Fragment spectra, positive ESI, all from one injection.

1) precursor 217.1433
125.0961,100 C8H13O+ loss of C3H8O3|97.1015,79 C7H13+|217.1432,38 C11H21O4+ (precursor)|107.0858,36 C8H11+|135.0804,27 C9H11O+ loss of C2H10O3|153.0909,24 C9H13O2+ loss of C2H8O2|83.0860,21 C6H11+|126.0994,11|171.1377,11 C10H19O2+ loss of CH2O2|93.0703,10 C7H9+|79.0548,8 C6H7+|98.1048,7|171.1014,7 C9H15O3+ loss of C2H6O|189.1119,6 C9H17O4+ loss of C2H4|81.0704,6 C6H9+|143.1065,4 C8H15O2+ loss of C3H6O2|108.0891,4|136.0837,3|111.0806,3|109.1014,3|154.0942,3|117.0699,2
-> Ion formula C11H21O4+; adduct and structure open. Estimated probability 1.00. It comes off at 4.0 min.

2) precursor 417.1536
167.0702,100 C9H11O3+|181.0494,50 C9H9O4+|191.0701,27 C11H11O3+|417.1524,21 C22H25O8+ (precursor)|173.0597,20 C11H9O2+|387.1431,12 C21H23O7+ loss of CH2O|168.0735,11|99.0444,11 C5H7O2+|149.0596,10 C9H9O2+|233.0809,9 C13H13O4+|205.0858,7 C12H13O3+|182.0529,6|107.0494,6 C7H7O+|330.1086,6|235.0963,5 C13H15O4+|163.0754,5 C10H11O2+|145.0647,5 C10H9O+|125.0963,5 C8H13O+|95.0860,4 C7H11+|131.0491,4 C9H7O+|107.0858,4 C8H11+|123.0805,4 C8H11O+
-> Ion formula C22H25O8+; adduct and structure open. Likely class: Furanoid lignans. Estimated probability 1.00. It comes off at 3.7 min.

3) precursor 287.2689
226.2164,100 C14H28NO+ loss of C2H7NO|287.2689,22 C16H35N2O2+ (precursor)|227.2196,18|270.2424,13 C16H32NO2+ loss of NH3|123.1169,10 C9H15+|229.1948,9|271.1721,6|93.0703,5 C7H9+|83.0497,4 C5H7O+|81.0704,4|95.0860,4|107.0858,3|271.2455,3|88.0762,3|147.1167,3|145.1011,3|109.1015,3|135.1169,2|159.1166,2|133.1012,2|121.1013,2|119.0856,2
-> C16H35N2O2+; most likely C16H34N2O2 as [M+H]+. No structure assigned. Estimated probability 0.98. It comes off at 4.2 min.
Ranked candidates for C16H34N2O2 [M+H]+: N-[2-(2-hydroxyethylamino)ethyl]dodecanamide, CCCCCCCCCCCC(=O)NCCNCCO (24%); other (76%)

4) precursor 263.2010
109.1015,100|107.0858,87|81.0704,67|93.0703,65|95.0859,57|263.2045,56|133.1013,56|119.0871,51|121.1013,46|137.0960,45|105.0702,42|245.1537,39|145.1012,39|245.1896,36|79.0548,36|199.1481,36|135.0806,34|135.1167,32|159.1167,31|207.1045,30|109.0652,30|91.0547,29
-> Unknown. It comes off at 3.9 min.

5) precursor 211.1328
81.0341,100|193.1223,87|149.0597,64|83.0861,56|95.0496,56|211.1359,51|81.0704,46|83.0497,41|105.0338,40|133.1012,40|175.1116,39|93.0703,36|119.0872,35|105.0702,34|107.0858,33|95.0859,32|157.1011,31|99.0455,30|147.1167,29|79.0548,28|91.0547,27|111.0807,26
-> No annotation. It comes off at 4.2 min.

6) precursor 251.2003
81.0705,100 C6H9+|93.0704,95 C7H9+|107.0859,92 C8H11+|95.0860,91 C7H11+|121.1014,88 C9H13+|109.1015,65 C8H13+|149.0961,57 C10H13O+|135.1168,57 C10H15+|251.2003,53 C16H27O2+ (precursor)|133.1012,48 C10H13+|105.0714,43|123.0807,41 C8H11O+|85.0654,41 C5H9O+|119.0858,40 C9H11+|147.1169,38 C11H15+|149.1324,35 C11H17+|111.0807,34 C7H11O+|79.0548,34 C6H7+|99.0456,32|135.0805,32 C9H11O+|175.1118,32|123.1184,32
-> Ion formula C16H27O2+; adduct and structure open. Estimated probability 1.00. It comes off at 4.1 min.

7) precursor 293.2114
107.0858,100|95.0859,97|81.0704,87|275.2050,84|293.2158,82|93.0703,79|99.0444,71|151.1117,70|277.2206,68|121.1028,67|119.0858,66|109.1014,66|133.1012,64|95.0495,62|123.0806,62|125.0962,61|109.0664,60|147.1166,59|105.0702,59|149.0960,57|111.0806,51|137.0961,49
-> No confident match or formula. It comes off at 3.9 min.

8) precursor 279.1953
93.0703,100 C7H9+|135.1169,92 C10H15+|107.0858,79 C8H11+|125.0598,49 C7H9O2+|95.0859,45 C7H11+|121.1014,42 C9H13+|133.1012,42 C10H13+|149.1325,41 C11H17+|261.1844,40 C17H25O2+ loss of H2O|81.0704,38 C6H9+|109.1015,37 C8H13+|159.1168,37 C12H15+|147.1167,31 C11H15+|119.0857,31 C9H11+|105.0702,30 C8H9+|109.0651,25 C7H9O+|123.0821,23|145.1031,21|151.0752,19 C9H11O2+|111.0821,19|97.0653,19 C6H9O+|135.0805,19 C9H11O+
-> Ion formula C17H27O3+; adduct and structure open. Estimated probability 1.00. It comes off at 3.7 min.

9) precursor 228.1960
95.0859,100 C7H11+|109.1014,89 C8H13+|175.1480,60 C13H19+ loss of 2 H2O + NH3|83.0861,55 C6H11+|81.0704,47 C6H9+|193.1222,39|211.1328,39|193.1585,29 C13H21O+ loss of H2O + NH3|133.1012,28 C10H13+ loss of C3H13NO2|97.1015,28 C7H13+|119.0857,25 C9H11+|111.0807,20 C7H11O+|142.1591,19 C9H20N+ loss of C4H6O2|147.1168,19 C11H15+ loss of C2H11NO2|81.0341,19 C5H5O+|93.0704,17 C7H9+|228.1967,15 C13H26NO2+ (precursor)|105.0702,14 C8H9+|107.0858,13 C8H11+|95.0506,13|137.0978,13|151.1481,12 C11H19+ loss of C2H7NO2
-> Ion formula C13H26NO2+; adduct and structure open. Likely class: Fatty Acyls. Estimated probability 1.00. It comes off at 4.1 min.

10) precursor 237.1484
219.1378,100 C14H19O2+ loss of H2O|237.1482,53 C14H21O3+ (precursor)|163.0753,48 C10H11O2+ loss of C4H10O|178.1253,43|201.1273,41 C14H17O+ loss of 2 H2O|105.0338,39 C7H5O+|159.1168,38 C12H15+ loss of C2H6O3|183.1167,28 C14H15+ loss of 3 H2O|191.1429,24 C13H19O+ loss of CH2O2|93.0714,22|81.0705,22 C6H9+|95.0870,21|173.1326,20 C13H17+ loss of CH2O2 + H2O|220.1415,19|109.0651,18 C7H9O+|111.0808,18 C7H11O+|123.0806,16 C8H11O+|85.0654,16 C5H9O+|97.0653,13 C6H9O+|105.0702,13 C8H9+|107.0871,13|133.1029,12
-> Ion formula C14H21O3+; adduct and structure open. Estimated probability 1.00. It comes off at 4.1 min.

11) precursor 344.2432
76.0399,100 C2H6NO2+|251.2003,79 C16H27O2+ loss of C2H7NO3|81.0704,78 C6H9+|109.1014,78 C8H13+|95.0860,74 C7H11+|107.0858,64 C8H11+|155.0702,63 C8H11O3+|173.0808,52 C8H13O4+|93.0703,51 C7H9+|125.0977,45|121.1013,43 C9H13+|313.1064,41|137.0597,41 C8H9O2+|133.1029,38|326.2327,36 C18H32NO4+ loss of H2O|147.1167,34 C11H15+|123.1169,32 C9H15+|119.0871,30|135.1168,30 C10H15+|99.0455,29|111.0807,29 C7H11O+|97.1016,28 C7H13+
-> C18H34NO5+; most likely C18H33NO5 as [M+H]+. No structure assigned. Likely class: Carboxylic acids and derivatives. Estimated probability 0.95. It comes off at 3.8 min.
Ranked candidates for C18H33NO5 [M+H]+: O=C(O)CNC(=O)CCCCCCCCC(=O)CCCCCCO (in silico) (9%); 16-(carboxymethylamino)-16-oxohexadecanoic acid, O=C(O)CCCCCCCCCCCCCCC(=O)NCC(=O)O (in silico) (3%); other (88%)

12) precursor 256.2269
135.1169,100 C10H15+|175.1482,71 C13H19+ loss of C2H11NO2|212.2008,63 C13H26NO+ loss of C2H4O|93.0703,60 C7H9+|81.0704,50 C6H9+|95.0870,40|107.0871,37|109.1027,34|119.0857,31 C9H11+|123.1170,31 C9H15+|193.1585,25 C13H21O+ loss of C2H9NO|133.1028,23|105.0703,23 C8H9+|137.0964,22 C9H13O+|121.1027,21|123.0820,20|85.0661,18|83.0869,18|125.0978,18|109.0663,17|99.0820,16|97.0662,15
-> Ion formula C15H30NO2+; adduct and structure open. Estimated probability 0.93. It comes off at 3.9 min.

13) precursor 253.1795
107.0858,100 C8H11+|95.0859,99 C7H11+|109.1014,82 C8H13+|81.0704,75 C6H9+|135.0821,68|149.0596,66|235.1690,63 C15H23O2+ loss of H2O|93.0703,62 C7H9+|115.0868,58|133.1012,56 C10H13+|121.1013,51 C9H13+|135.1186,46|119.0857,46 C9H11+|137.1324,41 C10H17+|237.1119,38|253.1792,35 C15H25O3+ (precursor)|109.0663,35|163.1118,35 C11H15O+ loss of C4H10O2|137.0959,35 C9H13O+|175.1482,34 C13H19+ loss of C2H6O3|147.1167,33 C11H15+|217.1588,33 C15H21O+ loss of 2 H2O
-> C15H25O3+; most likely C15H24O3 as [M+H]+. No structure assigned. Estimated probability 0.93. It comes off at 4.0 min.

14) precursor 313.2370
149.0597,100 C9H9O2+|277.2158,88 C18H29O2+ loss of 2 H2O|109.1015,73 C8H13+|81.0704,68 C6H9+|95.0860,63 C7H11+|93.0703,59 C7H9+|295.2261,53 C18H31O3+ loss of H2O|107.0858,48 C8H11+|121.1013,48 C9H13+|125.0962,43 C8H13O+|83.0861,35 C6H11+|135.1169,35 C10H15+|97.1017,34 C7H13+|139.1134,34|123.0805,33 C8H11O+|133.1012,33 C10H13+|173.1194,31|79.0548,30 C6H7+|283.0959,30|119.0857,30 C9H11+|137.0960,29 C9H13O+|111.0820,29
-> Ion formula C18H33O4+; adduct and structure open. Estimated probability 1.00. It comes off at 3.8 min.

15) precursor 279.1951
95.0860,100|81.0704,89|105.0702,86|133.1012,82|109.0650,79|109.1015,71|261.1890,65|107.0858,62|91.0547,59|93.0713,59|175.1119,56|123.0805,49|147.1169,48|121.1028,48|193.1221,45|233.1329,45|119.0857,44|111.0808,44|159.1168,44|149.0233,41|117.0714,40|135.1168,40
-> Unassigned. It comes off at 4.2 min.

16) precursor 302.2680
266.2476,100 C17H32NO+ loss of 2 H2O|267.2511,22|236.2371,21 C16H30N+ loss of CH6O3|264.2318,14|95.0860,10 C7H11+|81.0704,9 C6H9+|248.2370,9 C17H30N+ loss of 3 H2O|246.2214,8|109.1015,7 C8H13+|284.2582,7 C17H34NO2+ loss of H2O|137.0596,5|83.0861,5 C6H11+|82.0657,5 C5H8N+|237.2406,4|93.0703,4|94.0656,4|97.1015,4|85.1017,4|183.1744,4|107.0858,4|79.0548,4|200.2007,4
-> Ion formula C17H36NO3+; adduct and structure open. Estimated probability 0.98. It comes off at 4.3 min.

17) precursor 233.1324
233.1324,100 C18H17+ (precursor)|91.0547,42 C7H7+|105.0702,29 C8H9+|117.0701,18 C9H9+|191.0853,14 C15H11+ loss of C3H6|218.1086,13 C17H14+•|155.0856,11 C12H11+ loss of C6H6|205.1007,11 C16H13+ loss of C2H4|175.1116,9|147.1168,8|107.0858,8 C8H11+|119.0858,7 C9H11+|93.0704,6 C7H9+|95.0860,6 C7H11+|145.1012,6 C11H13+ loss of C7H4|81.0704,6 C6H9+|159.1171,6|133.1013,5 C10H13+|109.1028,5|204.0930,5 C16H12+•|131.0873,4|123.0807,4
-> Ion formula C18H17+; adduct and structure open. Estimated probability 1.00. It comes off at 3.8 min.

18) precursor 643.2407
167.0702,100 C9H11O3+|181.0495,66 C9H9O4+|191.0701,54 C11H11O3+|417.1542,37 C22H25O8+|173.0595,21 C11H9O2+|233.0805,11 C13H13O4+|387.1429,11 C21H23O7+|168.0761,10|89.0602,10 C4H9O2+|418.1574,10|235.0964,8 C13H15O4+|182.0528,8|192.0739,8|225.0760,7 C11H13O5+|131.0494,7 C9H7O+|205.0890,7|207.0648,6 C11H11O4+|263.0920,6 C14H15O5+|163.0751,6 C10H11O2+|107.0495,5 C7H7O+|133.0861,5 C6H13O3+|93.0704,5 C7H9+
-> C33H39O13+; most likely C33H38O13 as [M+H]+. No structure assigned. Likely class: Furanoid lignans. Estimated probability 0.90. It comes off at 3.7 min.

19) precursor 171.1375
97.1016,100 C7H13+ loss of C3H6O2|125.0962,54 C8H13O+ loss of C2H6O|83.0861,43 C6H11+ loss of C4H8O2|107.0858,15 C8H11+ loss of C2H8O2|81.0704,10 C6H9+ loss of C4H10O2|98.1048,9|79.0548,7 C6H7+ loss of C4H12O2|126.0995,6|171.1373,5 C10H19O2+ (precursor)|89.0714,4|84.0893,3|83.0497,3|143.1065,3
-> Ion formula C10H19O2+; adduct and structure open. Likely class: Fatty Acyls. May be an in-source fragment. Estimated probability 1.00. It comes off at 4.0 min.

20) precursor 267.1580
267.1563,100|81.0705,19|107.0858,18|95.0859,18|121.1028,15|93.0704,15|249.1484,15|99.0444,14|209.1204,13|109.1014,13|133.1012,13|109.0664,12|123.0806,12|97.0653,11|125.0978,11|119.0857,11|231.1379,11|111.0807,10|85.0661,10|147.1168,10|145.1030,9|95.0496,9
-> No annotation. It comes off at 3.9 min.

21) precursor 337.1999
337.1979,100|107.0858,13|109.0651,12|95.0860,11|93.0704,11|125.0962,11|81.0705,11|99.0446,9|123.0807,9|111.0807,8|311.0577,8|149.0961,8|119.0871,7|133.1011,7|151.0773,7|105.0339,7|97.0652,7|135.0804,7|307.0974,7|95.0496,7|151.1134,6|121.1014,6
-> Not annotated. It comes off at 3.7 min.

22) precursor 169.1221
95.0859,100 C7H11+ loss of C3H6O2|123.1169,22 C9H15+ loss of CH2O2|93.0703,13 C7H9+ loss of C3H8O2|81.0704,13 C6H9+ loss of C4H8O2|96.0893,9|151.1118,4|169.1222,4 C10H17O2+ (precursor)|105.0338,3|124.1203,3|107.0859,3|89.0714,2|97.1015,2|111.0807,2
-> Ion formula C10H17O2+; adduct and structure open. Estimated probability 1.00. It comes off at 3.9 min.

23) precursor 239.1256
239.1251,100 C11H20NaO4+ (precursor)|105.0338,31 C7H5O+|163.0752,29|81.0704,5 C6H9+|95.0869,5|107.0859,5 C8H11+|95.0496,4 C6H7O+|109.0651,4 C7H9O+|153.0930,4|85.0653,4 C5H9O+|93.0713,4|164.0810,4|221.1537,4|99.0455,3|99.0819,3|123.0807,3 C8H11O+|133.1012,3 C10H13+|105.0714,3|151.0756,3 C9H11O2+ loss of C2H9NaO2|119.0871,3|106.0383,3|109.1027,3
-> C11H20NaO4+; most likely C11H20O4 as [M+Na]+. No structure assigned. Another ion of the same compound would help confirm this. Estimated probability 0.93. It comes off at 4.0 min.

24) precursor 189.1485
97.1016,100 C7H13+ loss of C3H8O3|125.0962,73 C8H13O+ loss of C2H8O2|83.0861,32 C6H11+|107.0858,24 C8H11+ loss of C2H10O3|79.0548,14 C6H7+|143.1066,10 C8H15O2+ loss of C2H6O|81.0704,10 C6H9+|98.1049,10|126.0995,8|133.1012,5|83.0497,3|84.0893,3|108.0892,2|131.0856,2|105.0702,2|145.1013,2
-> C10H21O3+; most likely C10H20O3 as [M+H]+. No structure assigned. Likely class: Fatty Acyls. Estimated probability 0.99. It comes off at 3.7 min.

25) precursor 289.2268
229.1948,100 C17H25+ loss of CH4N2O|271.1721,40|289.2270,30 C18H29N2O+ (precursor)|121.1013,27 C9H13+|147.1167,26 C11H15+|95.0859,25 C7H11+|107.0858,24 C8H11+|135.1167,24 C10H15+|230.1983,22|81.0704,22 C6H9+|133.1012,21 C10H13+|109.1014,19 C8H13+|93.0703,17 C7H9+|119.0857,16 C9H11+|105.0702,16 C8H9+|189.1637,15 C14H21+|227.1271,14|173.1324,14 C13H17+|91.0546,14 C7H7+|159.1166,12 C12H15+|145.1010,11 C11H13+|187.1479,10 C14H19+
-> Ion formula C18H29N2O+; adduct and structure open. Estimated probability 0.96. It comes off at 4.2 min.

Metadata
Organism: Homo sapiens
Mass spectrometer: Q Exactive
Preparation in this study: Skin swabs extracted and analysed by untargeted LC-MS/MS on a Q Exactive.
Run details: material: skin swab
Dataset: MS Person Group 2
